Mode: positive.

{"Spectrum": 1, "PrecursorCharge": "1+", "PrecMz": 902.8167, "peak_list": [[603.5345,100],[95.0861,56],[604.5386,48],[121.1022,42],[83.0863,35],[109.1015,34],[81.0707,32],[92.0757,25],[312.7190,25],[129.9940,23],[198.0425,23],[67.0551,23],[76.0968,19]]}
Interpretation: Level 3: TG 54:3 | C57H104O6 | [M+NH4]+. Only the total of carbons and double bonds is known. Retention time: 11.9 min. CE 30.
Peak assignments: 67.0551: C5H7+; 81.0707: C6H9+; 83.0863: C6H11+; 95.0861: C7H11+; 109.1015: C8H13+; 121.1022: C9H13+

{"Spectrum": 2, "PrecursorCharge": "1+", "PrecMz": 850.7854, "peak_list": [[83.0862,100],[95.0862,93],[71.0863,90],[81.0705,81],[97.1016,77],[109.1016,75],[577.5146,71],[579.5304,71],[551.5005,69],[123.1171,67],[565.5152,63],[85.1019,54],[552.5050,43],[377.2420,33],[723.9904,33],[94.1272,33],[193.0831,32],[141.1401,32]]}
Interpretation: Ion C53H104NO6+, likely [M+NH4]+ of C53H100O6; structure open. Likely class: Glycerolipids. Retention time: 12.0 min. CE 30.
Peak assignments: 71.0863: C5H11+; 81.0705: C6H9+; 83.0862: C6H11+; 85.1019: C6H13+; 95.0862: C7H11+; 97.1016: C7H13+; 109.1016: C8H13+; 123.1171: C9H15+

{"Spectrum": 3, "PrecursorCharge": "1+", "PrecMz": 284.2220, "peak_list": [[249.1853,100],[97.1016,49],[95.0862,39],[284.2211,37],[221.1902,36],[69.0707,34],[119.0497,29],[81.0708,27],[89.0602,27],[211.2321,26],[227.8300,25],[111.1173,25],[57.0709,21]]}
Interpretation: Ion formula C16H30NO3+; adduct and structure open. Retention time: 12.0 min. CE 30.
Peak assignments: 57.0709: C4H9+; 69.0707: C5H9+; 81.0708: C6H9+; 95.0862: C7H11+; 97.1016: C7H13+; 111.1173: C8H15+; 119.0497: C8H7O+; 221.1902: C15H25O+ (CH5NO2 lost); 249.1853: C16H25O2+ (H2O + NH3 lost); 284.2211: C16H30NO3+ (precursor)
Possible structures for C16H26O3 [M+NH4]+ (probability): 3-[(E)-dodec-2-enyl]oxolane-2,5-dione, CCCCCCCCCC=CCC1CC(=O)OC1=O 13%; not listed 87%

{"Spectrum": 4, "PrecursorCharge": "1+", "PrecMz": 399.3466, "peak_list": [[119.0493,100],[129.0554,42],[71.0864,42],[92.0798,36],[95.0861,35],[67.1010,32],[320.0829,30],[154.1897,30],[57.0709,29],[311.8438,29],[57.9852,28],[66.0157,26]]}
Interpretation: Ion formula C24H47O4+; adduct and structure open. Likely class: Fatty Acyls. Retention time: 12.1 min. CE 30.
Peak assignments: 57.0709: C4H9+; 71.0864: C5H11+; 95.0861: C7H11+; 119.0493: C8H7O+; 129.0554: C6H9O3+
Possible structures for C24H46O4 [M+H]+ (probability): Dilauroyl peroxide, CCCCCCCCCCCC(=O)OOC(=O)CCCCCCCCCCC 38%; bis(7-methyloctyl) hexanedioate, CC(C)CCCCCCOC(=O)CCCCC(=O)OCCCCCCC(C)C 5%; not listed 57%

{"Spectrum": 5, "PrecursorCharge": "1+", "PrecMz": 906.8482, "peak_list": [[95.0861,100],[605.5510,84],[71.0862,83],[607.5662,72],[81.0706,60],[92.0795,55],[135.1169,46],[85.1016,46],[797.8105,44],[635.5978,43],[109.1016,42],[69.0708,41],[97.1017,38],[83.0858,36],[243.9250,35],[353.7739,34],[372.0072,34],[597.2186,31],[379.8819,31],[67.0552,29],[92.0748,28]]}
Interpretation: Lipid: TG 54:1 (C57H108O6, [M+NH4]+). Retention time: 12.1 min. CE 30.
Peak assignments: 67.0552: C5H7+; 69.0708: C5H9+; 71.0862: C5H11+; 81.0706: C6H9+; 83.0858: C6H11+; 85.1016: C6H13+; 95.0861: C7H11+; 97.1017: C7H13+; 109.1016: C8H13+; 135.1169: C10H15+

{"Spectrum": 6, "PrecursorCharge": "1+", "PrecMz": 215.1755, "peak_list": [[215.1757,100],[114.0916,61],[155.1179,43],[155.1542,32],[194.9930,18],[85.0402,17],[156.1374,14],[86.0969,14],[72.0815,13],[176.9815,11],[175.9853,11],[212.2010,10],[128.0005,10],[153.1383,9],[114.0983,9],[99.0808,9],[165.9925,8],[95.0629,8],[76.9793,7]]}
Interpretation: Ion C11H23N2O2+, likely [M+H]+ of C11H22N2O2; structure open. Retention time: 12.2 min. CE 30.
Peak assignments: 72.0815: C4H10N+; 85.0402: C3H5N2O+; 86.0969: C5H12N+; 99.0808: C6H11O+; 114.0916: C6H12NO+; 153.1383: C9H17N2+ (C2H6O2 lost); 155.1179: C8H15N2O+ (C3H8O lost); 155.1542: C9H19N2+ (C2H4O2 lost); 215.1757: C11H23N2O2+ (precursor)
Possible structures for C11H22N2O2 [M+H]+ (probability): CC(=O)CC(C)NCCCCNC(C)=O 11%; N-(4-acetamidobutyl)pentanamide, CCCCC(=O)NCCCCNC(C)=O (in silico) 6%; not listed 83%

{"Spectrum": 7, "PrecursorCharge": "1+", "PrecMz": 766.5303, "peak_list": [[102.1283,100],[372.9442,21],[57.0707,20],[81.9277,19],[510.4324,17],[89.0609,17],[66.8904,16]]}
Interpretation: No annotation. Retention time: 12.2 min. CE 30.

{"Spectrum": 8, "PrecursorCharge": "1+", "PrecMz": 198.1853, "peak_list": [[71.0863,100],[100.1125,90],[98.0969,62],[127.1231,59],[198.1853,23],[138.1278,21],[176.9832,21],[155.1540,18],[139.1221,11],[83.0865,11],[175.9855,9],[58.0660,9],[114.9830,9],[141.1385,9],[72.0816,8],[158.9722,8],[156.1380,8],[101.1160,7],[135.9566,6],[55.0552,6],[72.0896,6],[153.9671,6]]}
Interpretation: Ion C12H24NO+, likely [M+H]+ of C12H23NO; structure open. Retention time: 12.4 min. CE 30.
Peak assignments: 55.0552: C4H7+; 58.0660: C3H8N+; 71.0863: C5H11+; 72.0816: C4H10N+; 83.0865: C6H11+; 98.0969: C6H12N+; 100.1125: C6H14N+ (C6H10O lost); 138.1278: C9H16N+ (C3H8O lost); 156.1380: C9H18NO+ (C3H6 lost); 198.1853: C12H24NO+ (precursor)

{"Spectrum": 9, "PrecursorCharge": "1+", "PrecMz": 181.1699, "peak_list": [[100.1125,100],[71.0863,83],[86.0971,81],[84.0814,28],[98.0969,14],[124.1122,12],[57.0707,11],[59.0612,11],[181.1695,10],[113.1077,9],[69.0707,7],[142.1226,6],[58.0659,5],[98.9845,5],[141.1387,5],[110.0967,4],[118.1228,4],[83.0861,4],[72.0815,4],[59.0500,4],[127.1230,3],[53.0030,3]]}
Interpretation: Ion formula C11H21N2+; adduct and structure open. Retention time: 12.4 min. CE 30.
Peak assignments: 57.0707: C4H9+; 58.0659: C3H8N+; 59.0612: C2H7N2+; 69.0707: C5H9+; 71.0863: C5H11+; 84.0814: C5H10N+ (C6H11N lost); 86.0971: C5H12N+ (C6H9N lost); 98.0969: C6H12N+ (C5H9N lost); 100.1125: C6H14N+ (C5H7N lost); 110.0967: C7H12N+ (C4H9N lost); 113.1077: C6H13N2+ (C5H8 lost); 124.1122: C8H14N+ (C3H7N lost); 141.1387: C8H17N2+ (C3H4 lost); 181.1695: C11H21N2+ (precursor)

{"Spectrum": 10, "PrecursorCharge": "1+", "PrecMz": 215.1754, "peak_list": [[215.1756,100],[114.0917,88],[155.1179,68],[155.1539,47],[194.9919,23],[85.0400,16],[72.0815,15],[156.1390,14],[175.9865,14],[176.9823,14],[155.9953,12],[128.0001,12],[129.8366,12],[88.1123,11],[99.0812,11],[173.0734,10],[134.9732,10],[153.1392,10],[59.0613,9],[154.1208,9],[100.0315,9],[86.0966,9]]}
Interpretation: Ion C11H23N2O2+, likely [M+H]+ of C11H22N2O2; structure open. Retention time: 12.6 min. CE 30.
Peak assignments: 59.0613: C2H7N2+; 72.0815: C4H10N+; 85.0400: C3H5N2O+; 86.0966: C5H12N+; 88.1123: C5H14N+; 99.0812: C6H11O+; 114.0917: C6H12NO+; 153.1392: C9H17N2+ (C2H6O2 lost); 155.1179: C8H15N2O+ (C3H8O lost); 155.1539: C9H19N2+ (C2H4O2 lost); 156.1390: C9H18NO+ (C2H5NO lost); 215.1756: C11H23N2O2+ (precursor)
Possible structures for C11H22N2O2 [M+H]+ (probability): CC(=O)CC(C)NCCCCNC(C)=O 11%; N-(4-acetamidobutyl)pentanamide, CCCCC(=O)NCCCCNC(C)=O (in silico) 6%; not listed 83%

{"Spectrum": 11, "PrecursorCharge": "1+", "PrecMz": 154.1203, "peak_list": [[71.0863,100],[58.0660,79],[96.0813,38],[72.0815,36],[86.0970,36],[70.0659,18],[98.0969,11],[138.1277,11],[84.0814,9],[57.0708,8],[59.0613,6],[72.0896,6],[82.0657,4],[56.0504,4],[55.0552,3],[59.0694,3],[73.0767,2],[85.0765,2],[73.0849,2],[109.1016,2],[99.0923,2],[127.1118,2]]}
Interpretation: Ion formula C7H17NNaO+; adduct and structure open. Likely class: Organonitrogen compounds. This ion alone may not settle the call. Retention time: 12.8 min. CE 30.
Peak assignments: 57.0708: C4H9+ (C3H8NNaO lost); 58.0660: C3H8N+ (C4H9NaO lost); 70.0659: C4H8N+ (C3H9NaO lost); 71.0863: C5H11+ (C2H6NNaO lost); 72.0815: C4H10N+ (C3H7NaO lost); 84.0814: C5H10N+ (C2H7NaO lost); 86.0970: C5H12N+ (C2H5NaO lost); 98.0969: C6H12N+ (CH5NaO lost)

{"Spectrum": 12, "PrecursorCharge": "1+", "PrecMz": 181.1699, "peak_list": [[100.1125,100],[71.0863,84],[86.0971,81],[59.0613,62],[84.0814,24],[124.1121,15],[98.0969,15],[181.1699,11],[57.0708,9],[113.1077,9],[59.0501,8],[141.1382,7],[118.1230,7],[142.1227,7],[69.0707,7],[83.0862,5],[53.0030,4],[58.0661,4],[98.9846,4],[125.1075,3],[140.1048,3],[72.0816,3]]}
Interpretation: Ion formula C11H21N2+; adduct and structure open. Retention time: 13.0 min. CE 30.
Peak assignments: 57.0708: C4H9+; 58.0661: C3H8N+; 59.0613: C2H7N2+; 69.0707: C5H9+; 71.0863: C5H11+; 83.0862: C6H11+ (C5H10N2 lost); 84.0814: C5H10N+ (C6H11N lost); 86.0971: C5H12N+ (C6H9N lost); 98.0969: C6H12N+ (C5H9N lost); 100.1125: C6H14N+ (C5H7N lost); 113.1077: C6H13N2+ (C5H8 lost); 124.1121: C8H14N+ (C3H7N lost); 181.1699: C11H21N2+ (precursor)

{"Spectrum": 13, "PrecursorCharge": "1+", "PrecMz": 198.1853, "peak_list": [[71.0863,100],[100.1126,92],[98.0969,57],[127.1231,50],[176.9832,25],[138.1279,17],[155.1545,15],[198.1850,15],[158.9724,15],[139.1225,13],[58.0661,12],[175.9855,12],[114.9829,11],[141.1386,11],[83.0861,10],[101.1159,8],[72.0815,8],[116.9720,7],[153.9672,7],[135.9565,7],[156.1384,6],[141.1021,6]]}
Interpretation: Ion C12H24NO+, likely [M+H]+ of C12H23NO; structure open. Retention time: 13.2 min. CE 30.
Peak assignments: 58.0661: C3H8N+; 71.0863: C5H11+; 72.0815: C4H10N+; 83.0861: C6H11+; 98.0969: C6H12N+; 100.1126: C6H14N+ (C6H10O lost); 138.1279: C9H16N+ (C3H8O lost); 156.1384: C9H18NO+ (C3H6 lost); 198.1850: C12H24NO+ (precursor)

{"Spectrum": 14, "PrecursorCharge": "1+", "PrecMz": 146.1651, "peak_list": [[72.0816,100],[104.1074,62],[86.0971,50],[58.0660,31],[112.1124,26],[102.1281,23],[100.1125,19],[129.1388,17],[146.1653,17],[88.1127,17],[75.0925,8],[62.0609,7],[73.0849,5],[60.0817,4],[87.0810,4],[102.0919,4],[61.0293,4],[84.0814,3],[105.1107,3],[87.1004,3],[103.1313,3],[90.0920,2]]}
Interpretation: Ion C7H20N3+, likely [M+H]+ of C7H19N3; structure open. Likely class: Organonitrogen compounds. Retention time: 13.6 min. CE 30.
Peak assignments: 58.0660: C3H8N+ (C4H12N2 lost); 60.0817: C3H10N+ (C4H10N2 lost); 72.0816: C4H10N+ (C3H10N2 lost); 75.0925: C3H11N2+ (C4H9N lost); 86.0971: C5H12N+ (C2H8N2 lost); 88.1127: C5H14N+ (C2H6N2 lost); 100.1125: C6H14N+ (CH6N2 lost); 102.1281: C6H16N+ (CH4N2 lost); 129.1388: C7H17N2+ (NH3 lost); 146.1653: C7H20N3+ (precursor)
Possible structures for C7H19N3 [M+H]+ (probability): spermidine, NCCCCNCCCN 49%; not listed 51%

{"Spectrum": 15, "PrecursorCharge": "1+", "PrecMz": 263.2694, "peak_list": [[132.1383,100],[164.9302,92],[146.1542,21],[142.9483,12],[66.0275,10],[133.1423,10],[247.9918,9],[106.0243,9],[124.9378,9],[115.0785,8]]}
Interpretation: Ion formula C14H35N2O2+; adduct and structure open. Likely class: Organonitrogen compounds. This ion alone may not settle the call. Retention time: 14.4 min. CE 30.
Peak assignments: 132.1383: C7H18NO+; 146.1542: C8H20NO+

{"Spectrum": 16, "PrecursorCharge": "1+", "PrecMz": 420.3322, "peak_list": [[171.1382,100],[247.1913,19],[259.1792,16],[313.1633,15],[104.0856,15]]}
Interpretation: Ion formula C22H46NO6+; adduct and structure open. Retention time: 15.0 min. CE 30.
Peak assignments: 171.1382: C10H19O2+; 247.1913: C13H27O4+
Possible structures for C22H42O6 [M+NH4]+ (probability): Triethylene glycol bis(2-ethylhexanoate), CCCCC(CC)C(=O)OCCOCCOCCOC(=O)C(CC)CCCC 16%; not listed 84%

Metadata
Organism or sample type: Homo sapiens
Acquired on: Thermo Q Exactive Orbitrap
Strain: mobilized peripheral blood CD34+ cells
Material: cultured cells
Sample: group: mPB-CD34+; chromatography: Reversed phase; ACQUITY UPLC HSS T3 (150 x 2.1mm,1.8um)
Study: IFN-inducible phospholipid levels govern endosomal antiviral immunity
